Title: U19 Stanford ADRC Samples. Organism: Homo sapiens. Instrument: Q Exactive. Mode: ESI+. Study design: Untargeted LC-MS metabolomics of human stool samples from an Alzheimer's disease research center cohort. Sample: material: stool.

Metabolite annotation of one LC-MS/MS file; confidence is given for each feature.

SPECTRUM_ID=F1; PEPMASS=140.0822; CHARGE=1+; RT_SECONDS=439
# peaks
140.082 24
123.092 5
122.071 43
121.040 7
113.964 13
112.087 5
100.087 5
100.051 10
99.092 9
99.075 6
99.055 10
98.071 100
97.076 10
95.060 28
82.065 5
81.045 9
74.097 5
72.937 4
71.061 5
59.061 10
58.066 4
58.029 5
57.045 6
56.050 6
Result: Composition C6H10N3O+; not identified further.
Peaks:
- m/z 56.050 C3H6N+ (loss of C3H4N2O)
- m/z 57.045 C2H5N2+ (loss of C4H5NO)
- m/z 58.029 C2H4NO+ (loss of C4H6N2)
- m/z 58.066 C3H8N+ (loss of C3H2N2O)
- m/z 59.061 C2H7N2+ (loss of C4H3NO)
- m/z 71.061 C3H7N2+ (loss of C3H3NO)
- m/z 81.045 C4H5N2+ (loss of C2H5NO)
- m/z 82.065 C5H8N+ (loss of CH2N2O)
- m/z 95.060 C5H7N2+ (loss of CH3NO)
- m/z 97.076 C5H9N2+ (loss of HNCO)
- m/z 98.071 C4H8N3+ (loss of C2H2O)
- m/z 99.055 C4H7N2O+ (loss of C2H3N)
- m/z 100.051 C3H6N3O+ (loss of C3H4)
- m/z 112.087 C5H10N3+ (loss of CO)
- m/z 122.071 C6H8N3+ (loss of H2O)
- m/z 140.082 precursor

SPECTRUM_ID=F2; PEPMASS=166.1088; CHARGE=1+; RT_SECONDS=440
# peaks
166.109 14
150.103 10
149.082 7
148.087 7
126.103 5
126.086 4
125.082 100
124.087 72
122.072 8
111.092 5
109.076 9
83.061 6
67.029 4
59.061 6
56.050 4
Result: Composition C7H12N5+; not identified further.
Peaks:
- m/z 56.050 C3H6N+
- m/z 59.061 C2H7N2+
- m/z 67.029 C3H3N2+ (loss of C4H9N3)
- m/z 83.061 C4H7N2+ (loss of C3H5N3)
- m/z 109.076 C6H9N2+ (loss of CH3N3)
- m/z 111.092 C6H11N2+ (loss of CHN3)
- m/z 122.072 C6H8N3+ (loss of CH4N2)
- m/z 124.087 C6H10N3+ (loss of CH2N2)
- m/z 125.082 C5H9N4+ (loss of C2H3N)
- m/z 126.103 C6H12N3+ (loss of CN2)
- m/z 149.082 C7H9N4+ (loss of NH3)
- m/z 166.109 precursor

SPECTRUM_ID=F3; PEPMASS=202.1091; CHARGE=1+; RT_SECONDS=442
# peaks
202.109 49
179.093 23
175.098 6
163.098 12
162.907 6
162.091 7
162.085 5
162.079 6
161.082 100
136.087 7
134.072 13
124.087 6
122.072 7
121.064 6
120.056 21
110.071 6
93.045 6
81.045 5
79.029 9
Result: Composition C10H12N5+; not identified further.
Peaks:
- m/z 79.029 C4H3N2+
- m/z 81.045 C4H5N2+
- m/z 93.045 C5H5N2+
- m/z 110.071 C5H8N3+ (loss of C5H4N2)
- m/z 120.056 C6H6N3+ (loss of C4H6N2)
- m/z 122.072 C6H8N3+ (loss of C4H4N2)
- m/z 124.087 C6H10N3+ (loss of C4H2N2)
- m/z 134.072 C7H8N3+ (loss of C3H4N2)
- m/z 136.087 C7H10N3+ (loss of C3H2N2)
- m/z 161.082 C8H9N4+ (loss of C2H3N)
- m/z 162.079 C7H8N5+ (loss of C3H4)
- m/z 163.098 C8H11N4+ (loss of C2HN)
- m/z 175.098 C9H11N4+ (loss of HCN)
- m/z 202.109 precursor
